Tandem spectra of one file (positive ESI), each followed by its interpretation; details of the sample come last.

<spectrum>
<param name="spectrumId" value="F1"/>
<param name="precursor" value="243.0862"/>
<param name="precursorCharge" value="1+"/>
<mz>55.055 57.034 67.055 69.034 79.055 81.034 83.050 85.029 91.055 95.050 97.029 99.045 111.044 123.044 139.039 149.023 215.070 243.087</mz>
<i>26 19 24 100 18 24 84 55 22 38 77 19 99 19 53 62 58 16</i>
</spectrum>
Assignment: Composition C11H15O6+; not identified further. Confidence 0.99. Collision energy 27.5.
Peak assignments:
- 55.055 = C4H7+
- 57.034 = C3H5O+
- 67.055 = C5H7+
- 69.034 = C4H5O+
- 79.055 = C6H7+
- 81.034 = C5H5O+
- 83.050 = C5H7O+
- 85.029 = C4H5O2+
- 91.055 = C7H7+
- 95.050 = C6H7O+
- 97.029 = C5H5O2+
- 99.045 = C5H7O2+
- 111.044 = C6H7O2+
- 123.044 = C7H7O2+
- 139.039 = C7H7O3+
- 149.023 = C8H5O3+ loss of C3H10O3
- 243.087 = C11H15O6+ precursor

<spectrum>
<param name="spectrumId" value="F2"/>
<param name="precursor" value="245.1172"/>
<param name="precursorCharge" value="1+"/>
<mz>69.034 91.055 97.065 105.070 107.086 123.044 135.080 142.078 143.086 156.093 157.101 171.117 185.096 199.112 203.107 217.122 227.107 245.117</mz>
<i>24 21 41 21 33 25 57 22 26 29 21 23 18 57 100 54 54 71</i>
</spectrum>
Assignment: Composition C15H17O3+; not identified further. Class: Prenol lipids. Confidence 1.00. Collision energy 27.5.
Peak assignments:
- 69.034 = C4H5O+
- 91.055 = C7H7+
- 97.065 = C6H9O+
- 105.070 = C8H9+
- 107.086 = C8H11+
- 123.044 = C7H7O2+
- 135.080 = C9H11O+
- 142.078 = C11H10+•
- 143.086 = C11H11+
- 156.093 = C12H12+•
- 157.101 = C12H13+ loss of C3H4O3
- 171.117 = C13H15+ loss of C2H2O3
- 185.096 = C13H13O+ loss of C2H4O2
- 199.112 = C14H15O+ loss of CH2O2
- 203.107 = C13H15O2+ loss of C2H2O
- 217.122 = C14H17O2+ loss of CO
- 227.107 = C15H15O2+ loss of H2O
- 245.117 = C15H17O3+ precursor

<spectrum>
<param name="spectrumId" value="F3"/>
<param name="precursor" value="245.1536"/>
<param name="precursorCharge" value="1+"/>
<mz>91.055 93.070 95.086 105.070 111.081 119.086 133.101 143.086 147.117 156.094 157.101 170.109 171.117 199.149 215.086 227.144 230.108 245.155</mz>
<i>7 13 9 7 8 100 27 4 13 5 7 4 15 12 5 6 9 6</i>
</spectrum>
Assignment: Composition C16H21O2+; not identified further. Confidence 1.00. Collision energy 27.5.
Peak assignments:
- 91.055 = C7H7+
- 93.070 = C7H9+
- 95.086 = C7H11+
- 105.070 = C8H9+
- 111.081 = C7H11O+
- 119.086 = C9H11+
- 133.101 = C10H13+
- 143.086 = C11H11+
- 147.117 = C11H15+ loss of C5H6O2
- 157.101 = C12H13+ loss of C4H8O2
- 171.117 = C13H15+ loss of C3H6O2
- 199.149 = C15H19+ loss of CH2O2
- 227.144 = C16H19O+ loss of H2O
- 245.155 = C16H21O2+ precursor

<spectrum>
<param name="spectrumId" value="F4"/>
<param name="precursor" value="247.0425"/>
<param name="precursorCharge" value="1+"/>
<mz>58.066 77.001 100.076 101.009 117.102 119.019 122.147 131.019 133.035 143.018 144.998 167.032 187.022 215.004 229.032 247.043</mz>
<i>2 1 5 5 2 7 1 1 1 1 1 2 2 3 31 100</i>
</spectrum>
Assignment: Likely formula C7H12O8 ([M+Na]+, ion C7H12NaO8+). Confidence 0.95. Collision energy 27.5.
Peak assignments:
- 167.032 = C6H8NaO4+ loss of CH4O4
- 187.022 = C5H8NaO6+ loss of C2H4O2
- 229.032 = C7H10NaO7+ loss of H2O
- 247.043 = C7H12NaO8+ precursor
Possible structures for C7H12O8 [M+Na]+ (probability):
- 0.08 2,3,4,5,6-pentahydroxy-7-oxoheptanoic acid, O=CC(O)C(O)C(O)C(O)C(O)C(=O)O
- 0.05 2,3-dihydroxy-3-(3,4,5-trihydroxyoxolan-2-yl)propanoic acid, O=C(O)C(O)C(O)C1OC(O)C(O)C1O
- 0.87 none of these

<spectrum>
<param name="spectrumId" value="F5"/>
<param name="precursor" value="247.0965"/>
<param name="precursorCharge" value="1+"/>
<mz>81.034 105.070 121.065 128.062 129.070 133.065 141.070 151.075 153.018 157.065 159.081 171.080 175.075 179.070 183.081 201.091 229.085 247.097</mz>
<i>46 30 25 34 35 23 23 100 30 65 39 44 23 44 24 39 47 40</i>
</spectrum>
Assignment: Composition C14H15O4+; not identified further. Confidence 1.00. Collision energy 27.5.
Peak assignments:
- 81.034 = C5H5O+
- 105.070 = C8H9+
- 121.065 = C8H9O+
- 128.062 = C10H8+•
- 129.070 = C10H9+
- 133.065 = C9H9O+
- 141.070 = C11H9+
- 151.075 = C9H11O2+ loss of C5H4O2
- 153.018 = C7H5O4+ loss of C7H10
- 157.065 = C11H9O+ loss of C3H6O3
- 159.081 = C11H11O+ loss of C3H4O3
- 171.080 = C12H11O+ loss of C2H4O3
- 175.075 = C11H11O2+ loss of C3H4O2
- 179.070 = C10H11O3+ loss of C4H4O
- 183.081 = C13H11O+ loss of CH2O2 + H2O
- 201.091 = C13H13O2+ loss of CH2O2
- 247.097 = C14H15O4+ precursor

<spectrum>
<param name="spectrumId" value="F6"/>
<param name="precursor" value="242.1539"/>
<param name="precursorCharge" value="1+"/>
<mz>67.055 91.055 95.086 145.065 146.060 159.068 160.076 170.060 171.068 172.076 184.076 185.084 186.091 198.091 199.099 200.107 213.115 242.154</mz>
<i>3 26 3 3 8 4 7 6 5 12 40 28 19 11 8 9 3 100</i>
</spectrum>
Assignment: Formula only (level 4): ion C16H20NO+; adduct uncertain. Collision energy 27.5.
Peak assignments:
- 67.055 = C5H7+
- 91.055 = C7H7+
- 95.086 = C7H11+
- 145.065 = C10H9O+ loss of C6H11N
- 146.060 = C9H8NO+ loss of C7H12
- 160.076 = C10H10NO+ loss of C6H10
- 170.060 = C11H8NO+ loss of C5H12
- 171.068 = C11H9NO+•
- 172.076 = C11H10NO+ loss of C5H10
- 184.076 = C12H10NO+ loss of C4H10
- 185.084 = C12H11NO+•
- 186.091 = C12H12NO+ loss of C4H8
- 198.091 = C13H12NO+ loss of C3H8
- 199.099 = C13H13NO+•
- 200.107 = C13H14NO+ loss of C3H6
- 242.154 = C16H20NO+ precursor

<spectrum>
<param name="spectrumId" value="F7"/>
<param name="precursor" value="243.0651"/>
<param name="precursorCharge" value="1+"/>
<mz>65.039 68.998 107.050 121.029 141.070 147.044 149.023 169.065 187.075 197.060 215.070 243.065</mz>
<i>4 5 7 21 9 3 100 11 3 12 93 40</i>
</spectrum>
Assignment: Likely formula C14H10O4 ([M+H]+, ion C14H11O4+). Confidence 0.85. Collision energy 27.5.
Peak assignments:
- 68.998 = C3HO2+
- 107.050 = C7H7O+
- 121.029 = C7H5O2+
- 141.070 = C11H9+
- 149.023 = C8H5O3+ loss of C6H6O
- 169.065 = C12H9O+ loss of C2H2O3
- 197.060 = C13H9O2+ loss of CH2O2
- 215.070 = C13H11O3+ loss of CO
- 243.065 = C14H11O4+ precursor
Possible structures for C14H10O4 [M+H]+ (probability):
- 0.22 6-hydroxy-3-(4-hydroxyphenyl)-3H-1-benzofuran-2-one, O=C1Oc2cc(O)ccc2C1c1ccc(O)cc1
- 0.78 none of these

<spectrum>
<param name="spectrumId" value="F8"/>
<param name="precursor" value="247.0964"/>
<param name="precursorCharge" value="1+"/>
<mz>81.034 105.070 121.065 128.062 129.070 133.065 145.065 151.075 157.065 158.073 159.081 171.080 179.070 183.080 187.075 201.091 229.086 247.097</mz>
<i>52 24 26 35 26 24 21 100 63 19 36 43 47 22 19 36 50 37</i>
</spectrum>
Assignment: Composition C14H15O4+; not identified further. Confidence 1.00. Collision energy 27.5.
Peak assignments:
- 81.034 = C5H5O+
- 105.070 = C8H9+
- 121.065 = C8H9O+
- 128.062 = C10H8+•
- 129.070 = C10H9+
- 133.065 = C9H9O+
- 145.065 = C10H9O+
- 151.075 = C9H11O2+ loss of C5H4O2
- 157.065 = C11H9O+ loss of C3H6O3
- 158.073 = C11H10O+•
- 159.081 = C11H11O+ loss of C3H4O3
- 171.080 = C12H11O+ loss of C2H4O3
- 179.070 = C10H11O3+ loss of C4H4O
- 183.080 = C13H11O+ loss of CH2O2 + H2O
- 187.075 = C12H11O2+ loss of C2H4O2
- 201.091 = C13H13O2+ loss of CH2O2
- 229.086 = C14H13O3+ loss of H2O
- 247.097 = C14H15O4+ precursor

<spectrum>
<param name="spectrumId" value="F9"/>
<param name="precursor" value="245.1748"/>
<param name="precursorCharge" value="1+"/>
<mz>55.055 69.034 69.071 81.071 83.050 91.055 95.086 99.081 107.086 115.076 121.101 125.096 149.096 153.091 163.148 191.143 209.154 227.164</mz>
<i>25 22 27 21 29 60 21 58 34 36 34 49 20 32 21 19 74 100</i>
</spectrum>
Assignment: Likely formula C13H24O4 ([M+H]+, ion C13H25O4+). Confidence 0.96. Collision energy 27.5.
Peak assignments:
- 55.055 = C4H7+
- 69.034 = C4H5O+
- 69.071 = C5H9+
- 81.071 = C6H9+
- 83.050 = C5H7O+
- 91.055 = C7H7+
- 95.086 = C7H11+
- 99.081 = C6H11O+
- 107.086 = C8H11+
- 115.076 = C6H11O2+
- 121.101 = C9H13+
- 125.096 = C8H13O+
- 149.096 = C10H13O+ loss of C3H12O3
- 163.148 = C12H19+ loss of CH6O4
- 191.143 = C13H19O+ loss of 3 H2O
- 209.154 = C13H21O2+ loss of 2 H2O
- 227.164 = C13H23O3+ loss of H2O

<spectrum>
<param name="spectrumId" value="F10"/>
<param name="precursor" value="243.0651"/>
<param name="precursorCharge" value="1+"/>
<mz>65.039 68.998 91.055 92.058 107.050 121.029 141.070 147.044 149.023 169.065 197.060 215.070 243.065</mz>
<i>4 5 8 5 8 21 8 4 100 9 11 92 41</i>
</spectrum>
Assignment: Likely formula C14H10O4 ([M+H]+, ion C14H11O4+). Confidence 0.85. Collision energy 27.5.
Peak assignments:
- 68.998 = C3HO2+
- 91.055 = C7H7+
- 107.050 = C7H7O+
- 121.029 = C7H5O2+
- 141.070 = C11H9+
- 149.023 = C8H5O3+ loss of C6H6O
- 169.065 = C12H9O+ loss of C2H2O3
- 197.060 = C13H9O2+ loss of CH2O2
- 215.070 = C13H11O3+ loss of CO
- 243.065 = C14H11O4+ precursor
Possible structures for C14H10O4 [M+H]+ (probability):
- 0.22 6-hydroxy-3-(4-hydroxyphenyl)-3H-1-benzofuran-2-one, O=C1Oc2cc(O)ccc2C1c1ccc(O)cc1
- 0.78 none of these

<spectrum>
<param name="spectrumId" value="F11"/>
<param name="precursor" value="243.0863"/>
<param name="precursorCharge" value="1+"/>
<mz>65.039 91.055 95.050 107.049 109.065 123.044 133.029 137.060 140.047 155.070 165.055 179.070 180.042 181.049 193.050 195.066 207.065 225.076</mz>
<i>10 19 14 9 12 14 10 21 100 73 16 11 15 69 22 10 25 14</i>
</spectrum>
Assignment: Likely formula C11H14O6 ([M+H]+, ion C11H15O6+). Class: Organooxygen compounds. Confidence 0.98. Collision energy 27.5.
Peak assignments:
- 65.039 = C5H5+
- 91.055 = C7H7+
- 95.050 = C6H7O+
- 107.049 = C7H7O+
- 109.065 = C7H9O+
- 123.044 = C7H7O2+
- 133.029 = C8H5O2+
- 137.060 = C8H9O2+
- 140.047 = C7H8O3+•
- 155.070 = C8H11O3+ loss of C3H4O3
- 165.055 = C9H9O3+ loss of C2H6O3
- 179.070 = C10H11O3+ loss of CH2O2 + H2O
- 180.042 = C9H8O4+•
- 181.049 = C9H9O4+ loss of C2H6O2
- 193.050 = C10H9O4+ loss of CH6O2
- 195.066 = C10H11O4+ loss of CH4O2
- 207.065 = C11H11O4+ loss of 2 H2O
- 225.076 = C11H13O5+ loss of H2O
Possible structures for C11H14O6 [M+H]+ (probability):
- 0.48 2,3-dihydroxy-1-(4-hydroxy-3,5-dimethoxyphenyl)propan-1-one, COc1cc(C(=O)C(O)CO)cc(OC)c1O
- 0.04 methyl 2-hydroxy-2-(4-hydroxy-3,5-dimethoxyphenyl)acetate, COC(=O)C(O)c1cc(OC)c(O)c(OC)c1
- 0.48 none of these

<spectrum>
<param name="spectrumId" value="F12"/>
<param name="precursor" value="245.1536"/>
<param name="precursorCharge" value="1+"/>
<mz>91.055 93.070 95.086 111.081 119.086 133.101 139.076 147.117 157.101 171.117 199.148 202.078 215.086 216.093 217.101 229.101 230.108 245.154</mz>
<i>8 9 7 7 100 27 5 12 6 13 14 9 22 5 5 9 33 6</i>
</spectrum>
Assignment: Composition C16H21O2+; not identified further. Confidence 1.00. Collision energy 27.5.
Peak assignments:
- 91.055 = C7H7+
- 93.070 = C7H9+
- 95.086 = C7H11+
- 111.081 = C7H11O+
- 119.086 = C9H11+
- 133.101 = C10H13+
- 139.076 = C8H11O2+
- 147.117 = C11H15+ loss of C5H6O2
- 157.101 = C12H13+ loss of C4H8O2
- 171.117 = C13H15+ loss of C3H6O2
- 199.148 = C15H19+ loss of CH2O2
- 245.154 = C16H21O2+ precursor

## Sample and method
Species named by the depositors: Schisandra chinensis
MS platform: Q Exactive
Dataset: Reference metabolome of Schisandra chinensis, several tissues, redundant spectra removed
